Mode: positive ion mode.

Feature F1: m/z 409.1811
50-100% at m/z 150.091 [C9H12NO+],325.137,373.159.
20-50% at m/z 72.082 [C4H10N+],198.113 [C10H16NO3+],216.123 [C10H18NO4+],391.170,409.178 [precursor].
5-20% at m/z 148.060 [C5H10NO4+],182.118 [C10H16NO2+],226.070,247.128 [C10H19N2O5+],274.092 [C11H16NO7+],355.146.
Interpretation: Ion C16H29N2O10+, likely [M+H]+ of C16H28N2O10; structure open. Class: Carboxylic acids and derivatives. RT 0.3 min.
Chance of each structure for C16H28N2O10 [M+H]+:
N-(1-deoxyfructos-1-yl)-valyl-glutamate, CC(C)C(NCC1(O)OCC(O)C(O)C1O)C(=O)NC(CCC(=O)O)C(=O)O (11%)
N-(1-deoxyfructos-1-yl)-isoleucyl-aspartate, CCC(C)C(NCC1(O)OCC(O)C(O)C1O)C(=O)NC(CC(=O)O)C(=O)O (3%)
CC(C)C(NCC(=O)C(O)C(O)C(O)CO)C(=O)NC(CCC(=O)O)C(=O)O (in silico) (3%)
none of these (83%)

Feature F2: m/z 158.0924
50-100% at m/z 158.092 [precursor].
20-50% at m/z 112.087 [C5H10N3+].
5-20% at m/z 70.066 [C4H8N+].
0-5% at m/z 113.071,115.087 [C5H11N2O+],116.071 [C5H10NO2+],140.070,141.066 [C6H9N2O2+].
Interpretation: Ion C6H12N3O2+, likely [M+H]+ of C6H11N3O2; structure open. RT 0.3 min.
Chance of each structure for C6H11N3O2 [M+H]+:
2-amino-5-(cyanoamino)pentanoic acid, N#CNCCCC(N)C(=O)O (30%)
NC1=NCCCC(C(=O)O)N1 (23%)
2-amino-2-(propyliminomethylimino)acetic acid, CCCN=CN=C(N)C(=O)O (4%)
none of these (43%)

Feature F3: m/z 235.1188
50-100% at m/z 235.119 [precursor].
20-50% at m/z 110.072 [C5H8N3+].
5-20% at m/z 70.066 [C4H8N+],162.102 [C9H12N3+].
0-5% at m/z 82.053,83.061 [C4H7N2+],138.066 [C6H8N3O+],166.061 [C7H8N3O2+],207.124 [C10H15N4O+],217.108 [C11H13N4O+].
Interpretation: The ion is C11H15N4O2+. RT 0.3 min.

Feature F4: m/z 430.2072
50-100% at m/z 136.076,165.054 [C9H9O3+],182.081 [C9H12NO3+].
20-50% at m/z 123.044 [C7H7O2+].
5-20% at m/z 119.049 [C8H7O+],147.044 [C9H7O2+].
0-5% at m/z 298.114.
Interpretation: Precursor ion composition C20H32NO9+; no structure assigned. RT 0.3 min.

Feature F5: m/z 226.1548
50-100% at m/z 209.128 [C11H17N2O2+],226.155 [precursor].
20-50% at m/z 125.071 [C6H9N2O+].
5-20% at m/z 70.066 [C4H8N+],84.081 [C5H10N+],181.133 [C10H17N2O+].
0-5% at m/z 154.073.
Interpretation: Ion C11H20N3O2+, likely [M+H]+ of C11H19N3O2; structure open. RT 0.3 min.
Chance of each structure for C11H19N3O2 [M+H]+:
NCCCCC1NC(=O)C2CCCN2C1=O (30%)
none of these (70%)

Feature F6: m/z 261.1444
50-100% at m/z 86.097 [C5H12N+],207.113 [C11H15N2O2+].
5-20% at m/z 69.071 [C5H9+],84.081 [C5H10N+],100.076 [C5H10NO+],108.045 [C6H6NO+],112.076 [C6H10NO+],126.055 [C6H8NO2+],144.065 [C6H10NO3+],148.060 [C5H10NO4+],225.123 [C11H17N2O3+],243.134 [C11H19N2O4+],244.118 [C11H18NO5+],261.144 [precursor].
Interpretation: The ion is C11H21N2O5+. RT 0.4 min.

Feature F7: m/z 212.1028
50-100% at m/z 195.076 [C9H11N2O3+],212.103 [precursor].
20-50% at m/z 125.071 [C6H9N2O+],166.097 [C8H12N3O+].
5-20% at m/z 153.066 [C7H9N2O2+],184.108 [C8H14N3O2+].
0-5% at m/z 70.066 [C4H8N+].
Interpretation: Ion C9H14N3O3+, likely [M+H]+ of C9H13N3O3; structure open. RT 0.4 min.

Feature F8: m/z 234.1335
50-100% at m/z 188.128 [C9H18NO3+].
20-50% at m/z 86.097 [C5H12N+],88.040 [C3H6NO2+],128.107 [C7H14NO+],234.134 [precursor].
5-20% at m/z 98.097 [C6H12N+],132.102 [C6H14NO2+],144.102 [C7H14NO2+],170.117 [C9H16NO2+],174.112 [C8H16NO3+],198.112 [C10H16NO3+].
0-5% at m/z 85.029 [C4H5O2+],96.045 [C5H6NO+],152.107 [C9H14NO+].
Interpretation: Ion C10H20NO5+, likely [M+H]+ of C10H19NO5; structure open. Class: Carboxylic acids and derivatives. RT 0.4 min.
Chance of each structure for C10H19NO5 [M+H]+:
CC(C)CC(NCC(O)CC(=O)O)C(=O)O (in silico) (16%)
CC(C)CC(NCCC(O)C(=O)O)C(=O)O (11%)
none of these (73%)

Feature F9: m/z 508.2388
50-100% at m/z 86.097,132.102.
5-20% at m/z 137.060 [C8H9O2+],147.044 [C9H7O2+],179.070 [C10H11O3+].
0-5% at m/z 197.081 [C10H13O4+],333.051.
Interpretation: Formula only (level 4): ion C22H38NO12+; adduct uncertain. RT 0.4 min.

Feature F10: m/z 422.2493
50-100% at m/z 84.081 [C5H10N+],338.207 [C17H28N3O4+],422.251 [precursor].
20-50% at m/z 81.034 [C5H5O+],82.066 [C5H8N+],86.097 [C5H12N+],195.150 [C11H19N2O+],241.154 [C12H21N2O3+],338.169.
5-20% at m/z 164.107 [C10H14NO+],225.123 [C11H17N2O3+],368.220,386.231,404.239 [C18H34N3O7+].
Interpretation: Ion C18H36N3O8+, likely [M+H]+ of C18H35N3O8; structure open. Class: Carboxylic acids and derivatives. RT 0.4 min.

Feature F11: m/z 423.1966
50-100% at m/z 86.097 [C5H12N+],164.107 [C10H14NO+],339.154 [C16H23N2O6+],387.176 [C17H27N2O8+].
20-50% at m/z 96.045 [C5H6NO+],136.076 [C8H10NO+],230.139 [C11H20NO4+],405.187 [C17H29N2O9+].
5-20% at m/z 84.081 [C5H10N+],112.112 [C7H14N+],196.133 [C11H18NO2+],212.127,226.071 [C10H12NO5+],369.166 [C17H25N2O7+].
Interpretation: Ion C17H31N2O10+, likely [M+H]+ of C17H30N2O10; structure open. Class: Carboxylic acids and derivatives. RT 0.4 min.
Chance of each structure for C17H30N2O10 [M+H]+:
CC(C)CC(NCC(=O)C(O)C(O)C(O)CO)C(=O)NC(CCC(=O)O)C(=O)O (in silico) (14%)
N-Fructosyl isoleucylglutamate, CCC(C)C(NCC1(O)OCC(O)C(O)C1O)C(=O)NC(CCC(=O)O)C(=O)O (5%)
CCC(C)C(NCC(=O)C(O)C(O)C(O)CO)C(=O)NC(CCC(=O)O)C(=O)O (in silico) (3%)
none of these (78%)

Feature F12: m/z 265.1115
50-100% at m/z 122.071 [C6H8N3+].
20-50% at m/z 144.048 [C6H10NOS+].
5-20% at m/z 81.045 [C4H5N2+],98.976,116.986,162.991,177.007.
0-5% at m/z 134.997,144.981,158.996.
Interpretation: The ion is C12H17N4OS+. RT 0.4 min.

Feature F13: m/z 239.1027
50-100% at m/z 136.076 [C8H10NO+],165.055 [C9H9O3+],182.081 [C9H12NO3+],222.112.
20-50% at m/z 123.044 [C7H7O2+],193.097 [C10H13N2O2+].
5-20% at m/z 100.076 [C5H10NO+],119.049 [C8H7O+],147.044 [C9H7O2+],239.102 [precursor].
0-5% at m/z 84.082,91.055 [C7H7+],221.092 [C11H13N2O3+].
Interpretation: Gly-Tyr, NCC(=O)NC(Cc1ccc(O)cc1)C(=O)O or a close isomer (C11H14N2O4, [M+H]+). Class: Carboxylic acids and derivatives. RT 0.4 min.
Chance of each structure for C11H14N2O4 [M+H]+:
Gly-Tyr, NCC(=O)NC(Cc1ccc(O)cc1)C(=O)O (91%)
none of these (9%)

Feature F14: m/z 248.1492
50-100% at m/z 79.055 [C6H7+],93.070 [C7H9+],95.050 [C6H7O+].
20-50% at m/z 55.019 [C3H3O+],67.055 [C5H7+],81.034 [C5H5O+],81.070 [C6H9+],91.055 [C7H7+],107.050 [C7H7O+],109.065 [C7H9O+],121.065 [C8H9O+],139.076 [C8H11O2+].
5-20% at m/z 83.050 [C5H7O+],97.065 [C6H9O+].
Interpretation: Ion C11H22NO5+, likely [M+NH4]+ of C11H18O5; structure open. RT 0.4 min.

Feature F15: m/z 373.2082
50-100% at m/z 70.066 [C4H8N+].
20-50% at m/z 274.139 [C11H20N3O5+],373.208 [precursor].
5-20% at m/z 72.081 [C4H10N+],74.061 [C3H8NO+],86.097 [C5H12N+],118.086 [C5H12NO2+],169.134 [C9H17N2O+],171.113 [C8H15N2O2+],177.087 [C6H13N2O4+],197.128 [C10H17N2O2+],199.108 [C9H15N2O3+].
0-5% at m/z 159.076,256.176.
Interpretation: Ion C16H29N4O6+, likely [M+H]+ of C16H28N4O6; structure open. RT 0.5 min.
Chance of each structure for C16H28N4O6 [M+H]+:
CC(C)C(N)C(=O)N1CCCC1C(=O)NC(C(=O)NCC(=O)O)C(C)O (in silico) (15%)
none of these (85%)

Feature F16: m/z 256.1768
50-100% at m/z 197.128 [C10H17N2O2+],256.177 [precursor].
20-50% at m/z 169.133 [C9H17N2O+].
5-20% at m/z 72.082 [C4H10N+],98.060 [C5H8NO+],127.087 [C6H11N2O+],239.150 [C11H19N4O2+].
0-5% at m/z 60.056,70.066 [C4H8N+],84.081 [C5H10N+],124.040 [C6H6NO2+],124.112,152.107 [C9H14NO+],211.143.
Interpretation: Ion C11H22N5O2+, likely [M+H]+ of C11H21N5O2; structure open. Class: Carboxylic acids and derivatives. RT 0.5 min.
Chance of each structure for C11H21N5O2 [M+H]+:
CC(C)C1NC(=O)C(CCCNC(=N)N)NC1=O (in silico) (18%)
none of these (82%)

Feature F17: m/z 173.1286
50-100% at m/z 114.092 [C6H12NO+].
20-50% at m/z 131.118 [C6H15N2O+].
5-20% at m/z 72.045 [C3H6NO+],72.082 [C4H10N+],72.938,86.097 [C5H12N+],90.948,146.961,149.961,173.128 [precursor].
0-5% at m/z 55.935,108.959,128.951,167.971.
Interpretation: N-(4-acetamidobutyl)acetamide, C8H16N2O2, [M+H]+, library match (level 2). SMILES CC(=O)NCCCCNC(C)=O. RT 0.5 min.

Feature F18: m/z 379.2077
50-100% at m/z 72.081 [C4H10N+],150.091 [C9H12NO+],295.165 [C15H23N2O4+],343.186 [C16H27N2O6+].
20-50% at m/z 182.117 [C10H16NO2+],198.112 [C10H16NO3+],216.123 [C10H18NO4+],325.177 [C16H25N2O5+],361.197 [C16H29N2O7+],379.206 [precursor].
5-20% at m/z 84.081 [C5H10N+],180.102 [C10H14NO2+],196.097 [C10H14NO3+],217.155 [C10H21N2O3+].
Interpretation: Ion C16H31N2O8+, likely [M+H]+ of C16H30N2O8; structure open. Class: Carboxylic acids and derivatives. RT 0.5 min.
Chance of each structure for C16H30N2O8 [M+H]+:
CC(C)C(NC(=O)C(NCC(=O)C(O)C(O)C(O)CO)C(C)C)C(=O)O (in silico) (15%)
CC(C)C(NC(=O)C(NCC1(O)OCC(O)C(O)C1O)C(C)C)C(=O)O (in silico) (4%)
none of these (81%)

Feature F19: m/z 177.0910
50-100% at m/z 55.019 [C3H3O+],95.050 [C6H7O+],131.086 [C10H11+],177.091 [precursor].
20-50% at m/z 67.055 [C5H7+],79.055 [C6H7+],91.055 [C7H7+],107.050 [C7H7O+],135.080 [C9H11O+],149.096 [C10H13O+],159.080 [C11H11O+].
5-20% at m/z 97.029 [C5H5O2+],105.070 [C8H9+],146.961.
Interpretation: The ion is C11H13O2+. RT 0.5 min.

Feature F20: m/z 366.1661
50-100% at m/z 72.082 [C4H10N+],136.076 [C8H10NO+],366.165 [precursor].
20-50% at m/z 250.071 [C12H12NO5+].
5-20% at m/z 71.014 [C3H3O2+],89.108 [C4H13N2+],100.112 [C6H14N+],107.049 [C7H7O+],135.044 [C8H7O2+],349.139 [C17H21N2O6+].
0-5% at m/z 119.049 [C8H7O+],134.060,151.039,176.071 [C10H10NO2+].
Interpretation: The ion is C17H24N3O6+. RT 0.5 min.

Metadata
MS platform: Orbitrap
Run type: pooled QC
